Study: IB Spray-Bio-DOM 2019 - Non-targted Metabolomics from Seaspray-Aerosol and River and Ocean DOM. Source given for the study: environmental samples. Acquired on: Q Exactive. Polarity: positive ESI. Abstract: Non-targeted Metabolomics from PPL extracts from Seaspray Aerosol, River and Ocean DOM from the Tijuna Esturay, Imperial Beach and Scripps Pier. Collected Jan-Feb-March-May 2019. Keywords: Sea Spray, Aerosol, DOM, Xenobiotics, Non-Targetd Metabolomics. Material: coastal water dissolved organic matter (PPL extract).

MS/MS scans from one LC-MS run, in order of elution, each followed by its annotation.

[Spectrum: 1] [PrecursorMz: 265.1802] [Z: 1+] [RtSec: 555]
81.070:19.0 <C6H9+>
93.070:13.3 <C7H9+>
95.086:25.9 <C7H11+>
99.081:16.4 <C6H11O+>
107.086:20.1 <C8H11+>
109.101:17.1 <C8H13+>
119.086:16.5 <C9H11+>
121.101:22.1 <C9H13+>
133.101:28.8
135.117:13.0 <C10H15+>
145.101:19.2 <C11H13+>
149.096:13.4 <C10H13O+>
159.117:15.3 <C12H15+>
161.133:17.3 <C12H17+>
177.128:16.5 <C12H17O+>
177.164:15.5 <C13H21+>
187.148:16.5 <C14H19+>
201.164:26.1 <C15H21+>
205.159:23.8 <C14H21O+>
219.175:100.0 <C15H23O+>
247.170:64.3 <C16H23O2+>
265.182:48.0 <C16H25O3+ (precursor)>
Result: The ion is C16H25O3+. Confidence 0.99.

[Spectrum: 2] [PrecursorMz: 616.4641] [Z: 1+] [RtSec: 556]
81.070:4.4 <C6H9+>
87.044:3.5
89.060:13.6 <C4H9O2+>
97.065:5.3 <C6H9O+>
99.081:11.4 <C6H11O+>
101.096:7.2 <C6H13O+>
115.076:30.7 <C6H11O2+>
117.055:2.3
117.091:100.0 <C6H13O2+>
133.086:10.2
135.102:2.0
157.123:4.1 <C9H17O2+>
159.138:2.3
173.118:2.5
175.133:42.3 <C9H19O3+>
177.113:2.1
233.175:17.7 <C12H25O4+>
291.217:5.3 <C15H31O5+>
599.438:2.6
Result: [M+NH4]+ of C30H62O11: PPG (10), CC(O)COC(C)COC(C)COC(C)COC(C)COC(C)COC(C)COC(C)COC(C)COC(C)CO, or an isomer much like it. Confidence 0.93.
Structure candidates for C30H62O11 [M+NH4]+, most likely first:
  PPG (10), CC(O)COC(C)COC(C)COC(C)COC(C)COC(C)COC(C)COC(C)COC(C)COC(C)CO (47%)
  CC(O)COC(C)COC(C)COC(C)COC(C)COCC(C)OCC(C)OCC(C)OCC(C)OCC(C)O (10%)
  other (43%)

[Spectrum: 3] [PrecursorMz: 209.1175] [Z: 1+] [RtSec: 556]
79.055:7.0 <C6H7+>
81.070:10.0 <C6H9+>
93.070:18.7 <C7H9+>
95.049:13.0 <C6H7O+>
95.086:13.1 <C7H11+>
97.029:36.7 <C5H5O2+>
99.044:8.0 <C5H7O2+>
107.086:18.9 <C8H11+>
121.101:17.2 <C9H13+>
131.086:12.9 <C10H11+>
135.044:9.3 <C8H7O2+>
135.117:16.4 <C10H15+>
139.039:100.0 <C7H7O3+>
149.096:51.2 <C10H13O+>
149.133:18.6
153.055:35.1 <C8H9O3+>
163.112:8.1 <C11H15O+>
163.148:12.9
177.128:7.3
191.107:9.0 <C12H15O2+>
191.143:12.3
209.117:63.0 <C12H17O3+ (precursor)>
Result: The ion is C12H17O3+. Confidence 1.00.

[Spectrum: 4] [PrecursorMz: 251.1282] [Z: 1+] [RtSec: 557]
81.070:2.3
93.070:2.3
95.086:3.0
98.984:38.1
107.086:2.8
121.101:2.9
135.044:2.4
139.039:5.9 <C7H7O3+>
153.055:10.5 <C8H9O3+>
173.133:2.5
191.143:2.3
205.159:3.2
209.117:100.0 <C12H17O3+>
233.154:4.1
233.190:2.1
Result: The ion is C14H19O4+. Confidence 0.98.
Structure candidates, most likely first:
  CCCCCc1oc(CCC(=O)O)c(C(=O)O)c1C as [M+H-H2O]+ (7%)
  (7-methoxy-2,2-dimethyl-3,4-dihydrochromen-6-yl) acetate, COc1cc2c(cc1OC(C)=O)CCC(C)(C)O2 as [M+H]+ (3%)
  other (90%)

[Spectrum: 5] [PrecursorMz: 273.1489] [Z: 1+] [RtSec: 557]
81.070:2.8
95.086:3.1
107.086:2.2
109.101:2.6
121.101:2.5
143.086:2.3
145.101:2.5
147.117:2.2
157.101:15.4 <C12H13+>
159.117:2.6
171.117:2.6
185.096:4.2 <C13H13O+>
185.133:8.5 <C14H17+>
199.148:2.7
209.133:3.0
213.128:2.7
227.144:30.5 <C16H19O+>
227.179:12.0
255.138:100.0 <C17H19O2+>
255.174:8.7
255.210:4.4
273.149:87.0 <C17H21O3+ (precursor)>
Result: The ion is C17H21O3+. Confidence 1.00.

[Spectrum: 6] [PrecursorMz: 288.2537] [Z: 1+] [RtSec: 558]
81.070:6.7 <C6H9+>
85.101:4.2 <C6H13+>
86.097:24.2 <C5H12N+>
88.076:7.1 <C4H10NO+>
95.086:5.3 <C7H11+>
98.097:62.9 <C6H12N+>
106.086:11.1 <C4H12NO2+>
112.076:6.2 <C6H10NO+>
116.107:77.4 <C6H14NO+>
130.087:7.0 <C6H12NO2+>
134.118:100.0 <C6H16NO2+>
135.044:79.6
138.091:13.5 <C8H12NO+>
153.115:4.1
161.060:5.1
213.185:13.1 <C13H25O2+>
228.233:73.7 <C14H30NO+>
242.155:3.9
247.134:4.7
270.154:4.6
270.243:75.3 <C16H32NO2+>
288.254:93.6 <C16H34NO3+ (precursor)>
Result: C16H34NO3+; most likely C16H33NO3 as [M+H]+. No structure assigned. Confidence 0.93.
Structure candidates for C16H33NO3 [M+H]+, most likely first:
  N,N-bis(2-hydroxypropyl)decanamide, CCCCCCCCCC(=O)N(CC(C)O)CC(C)O (54%)
  other (46%)

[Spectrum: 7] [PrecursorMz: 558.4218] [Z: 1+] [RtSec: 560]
83.086:7.9 <C6H11+>
87.044:7.9 <C4H7O2+>
87.081:15.5 <C5H11O+>
89.060:76.3 <C4H9O2+>
95.086:6.9 <C7H11+>
97.101:5.6 <C7H13+>
101.060:16.4 <C5H9O2+>
101.096:21.6 <C6H13O+>
103.076:87.9 <C5H11O2+>
115.112:35.6 <C7H15O+>
117.091:10.3 <C6H13O2+>
131.070:8.6 <C6H11O3+>
131.107:20.6 <C7H15O2+>
133.086:21.0
145.123:22.9 <C8H17O2+>
147.102:17.8 <C7H15O3+>
159.138:100.0 <C9H19O2+>
175.133:5.9 <C9H19O3+>
178.086:7.4 <C10H12NO2+>
191.128:8.2 <C9H19O4+>
203.165:13.1 <C11H23O3+>
424.340:6.2
Result: C27H60NO10+; most likely C27H56O10 as [M+NH4]+. No structure assigned. Likely class: Organooxygen compounds. Confidence 0.93.
Structure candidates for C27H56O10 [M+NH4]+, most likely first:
  CCCCCOCCOCCOCCOCCOCCOCCOCCOCCOCCOCCCC (11%)
  other (89%)

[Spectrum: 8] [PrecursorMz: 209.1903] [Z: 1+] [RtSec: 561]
81.070:6.9 <C6H9+>
83.049:5.0 <C5H7O+>
83.086:18.9 <C6H11+>
85.101:12.6 <C6H13+>
93.070:9.3 <C7H9+>
95.086:43.1 <C7H11+>
97.065:8.7 <C6H9O+>
99.044:5.8
107.086:22.4 <C8H11+>
109.101:21.2 <C8H13+>
111.080:13.6 <C7H11O+>
121.101:13.1 <C9H13+>
125.096:43.8 <C8H13O+>
135.117:38.0 <C10H15+>
139.112:5.4 <C9H15O+>
149.133:6.0 <C11H17+>
151.148:5.4 <C11H19+>
153.092:4.7
153.127:85.7 <C10H17O+>
167.143:13.6 <C11H19O+>
191.179:9.0 <C14H23+>
209.190:100.0 <C14H25O+ (precursor)>
Result: The ion is C14H25O+. Confidence 1.00.
